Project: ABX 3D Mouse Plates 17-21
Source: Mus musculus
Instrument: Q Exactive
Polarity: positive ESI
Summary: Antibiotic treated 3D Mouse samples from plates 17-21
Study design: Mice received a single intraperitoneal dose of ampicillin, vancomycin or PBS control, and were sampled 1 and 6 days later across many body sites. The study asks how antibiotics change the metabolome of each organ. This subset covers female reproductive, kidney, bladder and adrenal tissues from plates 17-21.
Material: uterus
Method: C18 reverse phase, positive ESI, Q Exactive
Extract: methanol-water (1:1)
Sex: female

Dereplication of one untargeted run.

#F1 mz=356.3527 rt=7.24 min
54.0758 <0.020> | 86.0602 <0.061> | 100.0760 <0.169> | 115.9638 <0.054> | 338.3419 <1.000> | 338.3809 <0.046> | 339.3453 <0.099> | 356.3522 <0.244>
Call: Ion C22H46NO2+, likely [M+H]+ of C22H45NO2; structure open.
Peak formulas, by exact mass: 86.0602: C4H8NO+; 100.0760: C5H10NO+; 338.3419: C22H44NO+ (loss of H2O); 356.3522: C22H46NO2+ (precursor)

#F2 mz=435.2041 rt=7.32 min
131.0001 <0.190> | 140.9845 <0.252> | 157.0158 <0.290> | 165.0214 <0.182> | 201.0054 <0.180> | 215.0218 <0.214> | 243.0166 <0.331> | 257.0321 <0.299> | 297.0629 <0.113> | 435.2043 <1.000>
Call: Ion C21H28FN4O5+; neutral C21H27FN4O5, RDBE 10; structure open.
Peak formulas, by exact mass: 157.0158: C4H2FN4O2+; 201.0054: C5H2FN4O4+; 215.0218: C6H4FN4O4+; 243.0166: C7H4FN4O5+ (loss of C14H24); 257.0321: C8H6FN4O5+ (loss of C13H22); 297.0629: C11H10FN4O5+ (loss of C10H18); 435.2043: C21H28FN4O5+ (precursor)

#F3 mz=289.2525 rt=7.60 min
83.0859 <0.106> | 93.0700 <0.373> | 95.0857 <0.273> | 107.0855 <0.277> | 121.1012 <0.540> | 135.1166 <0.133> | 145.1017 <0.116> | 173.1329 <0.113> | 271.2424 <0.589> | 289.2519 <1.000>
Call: The ion is C20H33O+. Class: Fatty Acyls.
Peak formulas, by exact mass: 83.0859: C6H11+; 93.0700: C7H9+ (loss of C13H24O); 95.0857: C7H11+ (loss of C13H22O); 107.0855: C8H11+ (loss of C12H22O); 121.1012: C9H13+ (loss of C11H20O); 135.1166: C10H15+ (loss of C10H18O); 145.1017: C11H13+ (loss of C9H20O); 173.1329: C13H17+ (loss of C7H16O); 271.2424: C20H31+ (loss of H2O); 289.2519: C20H33O+ (precursor)

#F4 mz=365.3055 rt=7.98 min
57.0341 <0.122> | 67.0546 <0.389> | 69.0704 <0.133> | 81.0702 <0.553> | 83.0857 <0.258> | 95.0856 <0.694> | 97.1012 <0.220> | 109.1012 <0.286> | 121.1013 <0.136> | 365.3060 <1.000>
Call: Best ion formula, uncertain: C23H41O3+.
Peak formulas, by exact mass: 57.0341: C3H5O+; 67.0546: C5H7+; 69.0704: C5H9+; 81.0702: C6H9+; 83.0857: C6H11+; 95.0856: C7H11+; 97.1012: C7H13+; 109.1012: C8H13+; 121.1013: C9H13+; 365.3060: C23H41O3+ (precursor)
